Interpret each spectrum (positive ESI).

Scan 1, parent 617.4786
strong (>30%): 55.0548 [C4H7+] 67.0546 [C5H7+] 69.0704 [C5H9+] 71.0860 [C5H11+] 81.0703 [C6H9+] 83.0858 [C6H11+] 93.0701 [C7H9+] 95.0857 [C7H11+] 97.1015 [C7H13+] 99.0805 [C6H11O+] 107.0859 [C8H11+] 125.0963 [C8H13O+] 131.0858 [C10H11+] 399.3268 [C27H43O2+]
medium (5-30%): 79.0545 [C6H7+] 85.1016 [C6H13+] 105.0702 [C8H9+] 109.1014 [C8H13+] 119.0858 [C9H11+] 121.1012 [C9H13+] 133.1013 [C10H13+] 135.0807 [C9H11O+] 139.1119 [C9H15O+] 147.1170 [C11H15+] 159.1173 [C12H15+] 165.1284 [C11H17O+] 173.1338 184.0742 [C9H12O4+•] 187.1485 [C14H19+] 203.1282 [C10H19O4+] 303.2310 417.3360 [C27H45O3+] 471.3465 [C30H47O4+] 485.3658 599.4680 [C38H63O5+] 617.4796 [C38H65O6+ (precursor)]
ID: Ion formula probably C38H65O6+. RT 6.5 min.

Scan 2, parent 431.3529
strong (>30%): 71.0857 [C5H11+] 81.0701 [C6H9+] 95.0856 [C7H11+] 399.3246 431.3526 [C28H47O3+ (precursor)]
medium (5-30%): 55.0547 [C4H7+] 67.0547 [C5H7+] 69.0702 [C5H9+] 79.0546 [C6H7+] 83.0858 [C6H11+] 91.0543 [C7H7+] 93.0703 [C7H9+] 99.0805 [C6H11O+] 105.0701 [C8H9+] 107.0858 [C8H11+] 109.1016 [C8H13+] 119.0860 [C9H11+] 121.1014 [C9H13+] 123.1169 [C9H15+] 125.0960 [C8H13O+] 131.0860 [C10H11+] 133.1010 [C10H13+] 145.1011 [C11H13+] 147.1166 [C11H15+] 151.1115 [C10H15O+] 161.1331 [C12H17+] 173.1327 [C13H17+] 175.1479 [C13H19+] 187.1485 [C14H19+] 201.1644 [C15H21+] 213.1640 [C16H21+] 217.1611 301.2534 [C21H33O+] 317.2476 [C21H33O2+] 381.3154 [C27H41O+] 413.3414 [C28H45O2+]
ID: Composition C28H47O3+; not identified further. Class: Steroids and steroid derivatives. RT 6.5 min.
Ranked candidates for C28H46O3 [M+H]+: COC1CCC2(C)C(CCC3C2CCC2(C)C3CC3OC4CC(C)COC4C(C)C32)C1, p=0.25; COC1(CCC(C)C)OC2CC3C4CC(=O)C5CCCCC5(C)C4CCC3(C)C2C1C, p=0.21; COC1CCC2(C)C(CCC3C2CCC2(C)C3CC3OC(C4CC(C)CO4)C(C)C32)C1, p=0.04; COC1(CCC(C)C)OC2CC3C4CCC5CC(=O)CCC5(C)C4CCC3(C)C2C1C (in silico), p=0.04; other, p=0.46

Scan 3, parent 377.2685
strong (>30%): 71.0859 [C5H11+] 81.0701 [C6H9+] 93.0700 [C7H9+] 131.0855 [C10H11+] 205.1590 [C14H21O+] 285.2213 [C20H29O+] 377.2705 [C23H37O4+ (precursor)]
medium (5-30%): 55.0547 [C4H7+] 57.0339 [C3H5O+] 67.0547 [C5H7+] 69.0705 [C5H9+] 79.0547 [C6H7+] 83.0860 [C6H11+] 91.0544 [C7H7+] 95.0855 [C7H11+] 99.0809 [C6H11O+] 105.0702 [C8H9+] 107.0857 [C8H11+] 117.0703 [C9H9+] 119.0860 [C9H11+] 125.0964 [C8H13O+] 133.1013 [C10H13+] 145.1012 [C11H13+] 147.1163 [C11H15+] 171.1172 [C13H15+] 173.1334 [C13H17+] 177.1273 [C12H17O+] 183.1171 [C14H15+] 187.1481 [C14H19+] 197.1325 [C15H17+] 201.1640 [C15H21+] 257.2267 [C19H29+] 267.2107 [C20H27+] 303.2333 [C20H31O2+] 335.1911 353.2021
ID: Composition C23H37O4+; not identified further. RT 6.3 min.

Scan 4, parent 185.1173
strong (>30%): 55.0548 [C4H7+] 83.0858 [C6H11+] 97.1013 [C7H13+] 107.0857 [C8H11+] 125.0963 [C8H13O+]
medium (5-30%): 55.0184 [C3H3O+] 67.0547 [C5H7+] 69.0339 [C4H5O+] 69.0703 [C5H9+] 79.0545 [C6H7+] 81.0701 [C6H9+] 93.0700 [C7H9+] 117.0700 [C9H9+] 135.0806 [C9H11O+] 143.0857
weak (<5%): 57.0340 59.0497 83.0494 [C5H7O+] 84.0893 84.9600 91.0542 98.1046 108.0889 109.0650 109.1012 111.0805 115.1118 126.0995 129.0700 157.1014
ID: Composition C10H17O3+; not identified further. RT 6.5 min.

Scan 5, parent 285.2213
strong (>30%): 129.0700 [C10H9+] 285.2215 [C20H29O+ (precursor)]
medium (5-30%): 83.0859 [C6H11+] 131.0856 [C10H11+] 143.0861 [C11H11+] 145.1015 [C11H13+] 169.1016 [C13H13+] 171.1171 [C13H15+] 173.0964 [C12H13O+] 183.1172 [C14H15+] 197.1337 228.9796 229.0747 241.1954 [C18H25+] 267.2109 [C20H27+]
weak (<5%): 55.0547 [C4H7+] 57.0701 [C4H9+] 67.0545 [C5H7+] 81.0701 [C6H9+] 95.0857 [C7H11+] 121.1018 [C9H13+] 141.0704 [C11H9+] 157.1013 [C12H13+] 201.1634 [C15H21+] 229.0529 233.8980
ID: Composition C20H29O+; not identified further. RT 6.4 min.

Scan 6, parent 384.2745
strong (>30%): 210.1494 [C12H20NO2+] 296.1855 [C16H26NO4+] 308.2585 [C19H34NO2+] 384.2753 [C21H38NO5+ (precursor)]
medium (5-30%): 60.0449 [C2H6NO+] 67.0546 [C5H7+] 69.0703 [C5H9+] 71.0859 [C5H11+] 80.0499 [C5H6N+] 81.0702 [C6H9+] 91.0546 [C7H7+] 93.0700 [C7H9+] 95.0493 [C6H7O+] 95.0856 [C7H11+] 97.1014 [C7H13+] 109.1017 [C8H13+] 135.1169 [C10H15+] 151.1122 [C10H15O+] 168.1386 [C10H18NO+] 204.1387 [C13H18NO+] 222.1499 [C13H20NO2+] 236.1651 [C14H22NO2+] 259.2061 [C18H27O+] 264.1595 276.2337 291.2316 [C19H31O2+] 309.2626 350.2682
weak (<5%): 55.0548 [C4H7+] 81.0338 [C5H5O+] 105.0700 [C8H9+] 121.1017 [C9H13+] 133.1015 [C10H13+] 150.1275 [C10H16N+] 254.1764 [C14H24NO3+] 367.1582
ID: Composition C21H38NO5+; not identified further. RT 6.6 min.

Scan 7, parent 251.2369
strong (>30%): 67.0547 [C5H7+] 81.0701 [C6H9+] 95.0856 [C7H11+] 109.1015 [C8H13+] 169.1591 [C11H21O+] 251.2372 [C17H31O+ (precursor)]
medium (5-30%): 55.0548 [C4H7+] 57.0340 [C3H5O+] 57.0705 [C4H9+] 69.0703 [C5H9+] 71.0859 [C5H11+] 79.0545 [C6H7+] 83.0858 [C6H11+] 93.0701 [C7H9+] 97.1015 [C7H13+] 107.0859 [C8H11+] 121.1015 [C9H13+] 135.1172 [C10H15+] 141.1277 [C9H17O+] 229.0753
weak (<5%): 77.0173 82.0735 85.0651 123.1171 [C9H15+] 149.1327 151.1489 [C11H19+] 212.8161 216.2607 219.1346 233.2265
ID: Composition C17H31O+; not identified further. Class: Organooxygen compounds. RT 6.4 min.

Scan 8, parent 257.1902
strong (>30%): 131.0859 [C10H11+] 140.0682 145.1015 [C11H13+] 157.1017 [C12H13+] 159.1172 [C12H15+] 171.1170 [C13H15+] 197.1326 [C15H17+] 239.1796 [C18H23+] 257.1905 [C18H25O+ (precursor)]
medium (5-30%): 67.0547 [C5H7+] 81.0702 [C6H9+] 95.0858 [C7H11+] 109.1012 [C8H13+] 117.0700 [C9H9+] 129.0700 [C10H9+] 141.0703 143.0855 [C11H11+] 155.0858 [C12H11+] 169.1019 [C13H13+] 173.1325 [C13H17+] 183.1174 [C14H15+] 185.1328 [C14H17+] 211.1488 [C16H19+]
weak (<5%): 55.0547 [C4H7+] 57.0341 [C3H5O+] 83.0859 [C6H11+] 91.0544 [C7H7+] 93.0701 [C7H9+] 105.0702 [C8H9+] 107.0858 [C8H11+] 119.0852 [C9H11+] 172.1220 175.1116 [C12H15O+] 187.1119 [C13H15O+] 199.9805 215.1444
ID: Composition C18H25O+; not identified further. RT 6.3 min.

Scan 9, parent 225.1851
strong (>30%): 81.0702 [C6H9+] 83.0858 [C6H11+] 95.0857 [C7H11+] 109.1014 [C8H13+] 175.1485 [C13H19+] 193.1590 [C13H21O+]
medium (5-30%): 55.0548 [C4H7+] 57.0705 [C4H9+] 67.0547 [C5H7+] 69.0703 [C5H9+] 79.0544 [C6H7+] 91.0544 [C7H7+] 93.0700 [C7H9+] 97.0650 [C6H9O+] 97.1014 [C7H13+] 105.0698 [C8H9+] 107.0860 [C8H11+] 111.0808 [C7H11O+] 119.0857 [C9H11+] 121.1014 [C9H13+] 127.1123 [C8H15O+] 133.1014 135.1173 [C10H15+] 147.1170 [C11H15+] 149.0126 149.1328 [C11H17+] 151.1482 [C11H19+] 176.1518 225.1838 [C14H25O2+ (precursor)]
weak (<5%): 56.9653 71.0495 81.0338 [C5H5O+] 83.0493 [C5H7O+] 111.1170 [C8H15+] 129.0914 [C7H13O2+] 137.0964 [C9H13O+]
ID: Composition C14H25O2+; not identified further. Class: Fatty Acyls. RT 6.5 min.

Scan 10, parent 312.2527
strong (>30%): 312.2536 [C18H34NO3+ (precursor)]
medium (5-30%): 55.0547 [C4H7+] 57.0703 [C4H9+] 60.0449 [C2H6NO+] 67.0546 [C5H7+] 69.0703 [C5H9+] 71.0859 [C5H11+] 81.0701 [C6H9+] 83.0858 [C6H11+] 85.1014 [C6H13+] 91.0542 [C7H7+] 93.0701 [C7H9+] 95.0857 [C7H11+] 97.1014 [C7H13+] 99.0806 [C6H11O+] 107.0855 [C8H11+] 109.1015 [C8H13+] 114.1279 [C7H16N+] 119.0858 [C9H11+] 121.1013 [C9H13+] 123.1167 [C9H15+] 125.0965 [C8H13O+] 133.1013 [C10H13+] 135.1172 [C10H15+] 147.1173 [C11H15+] 161.1330 [C12H17+] 217.1957 [C16H25+] 235.2063 [C16H27O+] 252.2326 [C16H30NO+] 270.2428 [C16H32NO2+] 279.2223
weak (<5%): 82.0735 94.0734 111.1170 [C8H15+] 172.1335 [C9H18NO2+] 294.2430 [C18H32NO2+]
ID: Composition C18H34NO3+; not identified further. RT 6.5 min.

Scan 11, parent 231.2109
strong (>30%): 133.1015 [C10H13+] 147.1170 [C11H15+] 161.1328 [C12H17+] 231.2110 [C17H27+ (precursor)]
medium (5-30%): 55.0548 [C4H7+] 67.0546 [C5H7+] 69.0702 [C5H9+] 79.0545 [C6H7+] 81.0702 [C6H9+] 91.0544 [C7H7+] 93.0700 [C7H9+] 95.0856 [C7H11+] 105.0701 [C8H9+] 107.0857 [C8H11+] 109.1015 [C8H13+] 119.0857 [C9H11+] 121.1014 [C9H13+] 123.1170 [C9H15+] 135.1170 [C10H15+] 149.1329 [C11H17+] 163.1482 [C12H19+] 175.1484 [C13H19+] 189.1641 [C14H21+]
weak (<5%): 57.0704 [C4H9+] 59.0289 71.0860 [C5H11+] 83.0857 [C6H11+] 84.9595 97.1015 [C7H13+] 111.1167 137.1328 [C10H17+] 147.0810 161.0968 185.1328 192.9111 226.9547
ID: Composition C17H27+; not identified further. RT 6.6 min.

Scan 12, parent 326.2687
strong (>30%): 67.0546 [C5H7+] 71.0859 [C5H11+] 81.0701 [C6H9+] 83.0857 [C6H11+] 93.0698 [C7H9+] 97.1013 [C7H13+] 99.0807 [C6H11O+] 107.0857 [C8H11+] 125.0964 [C8H13O+] 133.1014 [C10H13+] 195.1382 [C12H19O2+] 203.1279 293.2113
medium (5-30%): 55.0548 [C4H7+] 69.0702 [C5H9+] 79.0545 [C6H7+] 91.0544 [C7H7+] 95.0495 [C6H7O+] 95.0858 [C7H11+] 105.0698 [C8H9+] 109.1014 [C8H13+] 117.0700 [C9H9+] 121.1014 [C9H13+] 123.1172 [C9H15+] 126.0996 131.0859 [C10H11+] 135.0804 [C9H11O+] 135.1169 [C10H15+] 139.1118 [C9H15O+] 141.0913 [C8H13O2+] 151.1118 [C10H15O+] 157.1014 [C12H13+] 187.1336 [C10H19O3+] 294.2150 308.2600 [C19H34NO2+] 326.2711 [C19H36NO3+ (precursor)]
ID: Composition C19H36NO3+; not identified further. RT 6.6 min.

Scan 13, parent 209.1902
strong (>30%): 67.0547 [C5H7+] 69.0703 [C5H9+] 81.0701 [C6H9+] 83.0857 [C6H11+] 95.0857 [C7H11+] 109.1014 [C8H13+] 121.1013 [C9H13+] 135.1171 [C10H15+] 191.1797 [C14H23+] 209.1902 [C14H25O+ (precursor)]
medium (5-30%): 55.0548 [C4H7+] 56.9654 57.0704 [C4H9+] 79.0546 [C6H7+] 93.0700 [C7H9+] 97.0650 [C6H9O+] 97.1013 [C7H13+] 107.0857 [C8H11+] 111.0807 [C7H11O+] 111.1169 [C8H15+] 117.9598 123.1172 [C9H15+] 149.1329 [C11H17+] 173.1324 203.9382
weak (<5%): 71.0495 [C4H7O+] 72.9376 95.0490 105.0702 [C8H9+] 110.1050 113.0959 [C7H13O+] 125.0960 [C8H13O+] 131.0856 137.1321 [C10H17+] 139.1119 [C9H15O+] 183.2000
ID: Composition C14H25O+; not identified further. Class: Fatty Acyls. RT 6.4 min.

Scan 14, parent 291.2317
strong (>30%): 81.0702 [C6H9+] 93.0701 [C7H9+] 95.0857 [C7H11+] 107.0857 [C8H11+] 121.1014 [C9H13+] 135.1171 [C10H15+] 147.1171 [C11H15+] 149.1328 [C11H17+] 217.1956 [C16H25+] 259.2060 [C18H27O+] 291.2322 [C19H31O2+ (precursor)]
medium (5-30%): 55.0548 [C4H7+] 67.0547 [C5H7+] 69.0703 [C5H9+] 71.0859 [C5H11+] 79.0545 [C6H7+] 83.0858 [C6H11+] 91.0543 [C7H7+] 99.0807 [C6H11O+] 105.0700 [C8H9+] 109.1015 [C8H13+] 119.0858 [C9H11+] 131.0856 [C10H11+] 133.1015 [C10H13+] 135.0807 [C9H11O+] 145.1016 [C11H13+] 161.1327 [C12H17+] 163.1485 [C12H19+] 171.1171 175.1122 [C12H15O+] 175.1485 [C13H19+] 177.1276 [C12H17O+] 177.1642 [C13H21+] 185.1329 189.1278 [C13H17O+] 241.1955 [C18H25+]
ID: Composition C19H31O2+; not identified further. Class: Fatty Acyls. RT 6.4 min.

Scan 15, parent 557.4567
strong (>30%): 81.0703 [C6H9+] 95.0855 [C7H11+] 119.0858 [C9H11+] 557.4573 [C36H61O4+ (precursor)]
medium (5-30%): 55.0549 [C4H7+] 67.0547 [C5H7+] 69.0703 [C5H9+] 79.0544 [C6H7+] 83.0858 [C6H11+] 91.0542 [C7H7+] 93.0700 [C7H9+] 98.9840 105.0701 [C8H9+] 107.0856 [C8H11+] 109.1014 [C8H13+] 117.0696 [C9H9+] 123.1171 [C9H15+] 131.0860 [C10H11+] 133.1013 [C10H13+] 135.1168 [C10H15+] 145.1017 [C11H13+] 147.1169 [C11H15+] 149.1329 [C11H17+] 159.1175 [C12H15+] 161.1326 [C12H17+] 173.1325 [C13H17+] 175.1483 [C13H19+] 187.1475 [C14H19+] 189.1630 245.2285 279.2280 297.2222 [C21H29O+] 317.2472 [C21H33O2+] 387.3268 [C26H43O2+] 437.3363 521.4356 [C36H57O2+]
ID: Composition C36H61O4+; not identified further. Class: Fatty Acyls. RT 6.4 min.

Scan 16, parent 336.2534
strong (>30%): 277.2159 [C18H29O2+] 294.2428 [C18H32NO2+] 336.2539 [C20H34NO3+ (precursor)]
medium (5-30%): 55.0548 [C4H7+] 67.0546 [C5H7+] 69.0703 [C5H9+] 71.0860 [C5H11+] 79.0545 [C6H7+] 81.0701 [C6H9+] 83.0858 [C6H11+] 91.0543 [C7H7+] 93.0701 [C7H9+] 95.0856 [C7H11+] 100.1122 [C6H14N+] 105.0701 [C8H9+] 107.0858 [C8H11+] 109.1011 [C8H13+] 119.0857 [C9H11+] 121.1014 [C9H13+] 135.1167 [C10H15+] 147.1170 [C11H15+] 149.1326 [C11H17+] 154.1230 [C9H16NO+] 161.1324 [C12H17+] 163.1118 [C11H15O+] 177.1275 [C12H17O+] 259.2061 [C18H27O+] 276.2324 [C18H30NO+] 295.2477 318.2429 [C20H32NO2+]
weak (<5%): 60.0448 [C2H6NO+] 99.0805 [C6H11O+] 123.1167 [C9H15+] 133.1011 142.1230 [C8H16NO+] 180.1386 [C11H18NO+]
ID: Composition C20H34NO3+; not identified further. RT 6.5 min.

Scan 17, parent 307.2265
strong (>30%): 67.0547 [C5H7+] 81.0701 [C6H9+] 95.0856 [C7H11+] 107.0858 [C8H11+] 119.0859 [C9H11+] 133.1013 [C10H13+] 137.0964 [C9H13O+] 149.0964 [C10H13O+] 219.1748 275.2007 [C18H27O2+] 307.2269 [C19H31O3+ (precursor)]
medium (5-30%): 55.0548 [C4H7+] 57.0704 71.0860 79.0545 [C6H7+] 85.0650 [C5H9O+] 91.0543 [C7H7+] 93.0700 [C7H9+] 95.0493 [C6H7O+] 97.1012 [C7H13+] 99.0806 [C6H11O+] 105.0701 [C8H9+] 107.0493 [C7H7O+] 109.1014 [C8H13+] 121.1012 [C9H13+] 125.0963 [C8H13O+] 131.0861 [C10H11+] 145.1013 [C11H13+] 147.1169 [C11H15+] 151.1119 [C10H15O+] 159.1173 [C12H15+] 163.1118 [C11H15O+] 173.1327 [C13H17+] 177.1279 [C12H17O+] 191.1436 [C13H19O+] 257.1900
ID: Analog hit: FA 18:3;O2 | [M+H-H2O]+ | delta +14.0157 | +CH2. Ion formula C19H31O3+. Suggests one more CH2 (methylated form or homolog). The formula is firmer than the structure. RT 6.3 min.

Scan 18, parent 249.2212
strong (>30%): 81.0702 [C6H9+] 95.0857 [C7H11+] 151.1119 [C10H15O+] 249.2216 [C17H29O+ (precursor)]
medium (5-30%): 55.0548 [C4H7+] 67.0547 [C5H7+] 69.0703 [C5H9+] 79.0542 [C6H7+] 81.0338 [C5H5O+] 83.0492 [C5H7O+] 83.0858 [C6H11+] 91.0544 [C7H7+] 93.0699 [C7H9+] 95.0494 [C6H7O+] 97.1013 [C7H13+] 105.0702 [C8H9+] 107.0858 [C8H11+] 109.0650 [C7H9O+] 109.1013 [C8H13+] 119.0858 [C9H11+] 121.1012 [C9H13+] 123.1167 [C9H15+] 133.1013 [C10H13+] 135.1168 [C10H15+] 147.1172 [C11H15+] 149.1328 [C11H17+] 161.1328 [C12H17+] 165.1275 [C11H17O+] 179.1435 [C12H19O+] 231.2114 [C17H27+]
weak (<5%): 57.0703 [C4H9+] 71.0857 [C5H11+] 97.0650 [C6H9O+] 99.0807 [C6H11O+] 175.1482 [C13H19+] 227.0964
ID: Composition C17H29O+; not identified further. RT 6.6 min.

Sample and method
Sample origin: Mus musculus
Acquired on: Q Exactive
Study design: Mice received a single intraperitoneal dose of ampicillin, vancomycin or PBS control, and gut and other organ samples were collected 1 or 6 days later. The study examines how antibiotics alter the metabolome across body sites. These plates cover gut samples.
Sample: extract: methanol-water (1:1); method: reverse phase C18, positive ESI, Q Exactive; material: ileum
Dataset: ABX 3D Mouse Plates 1-16
MassIVE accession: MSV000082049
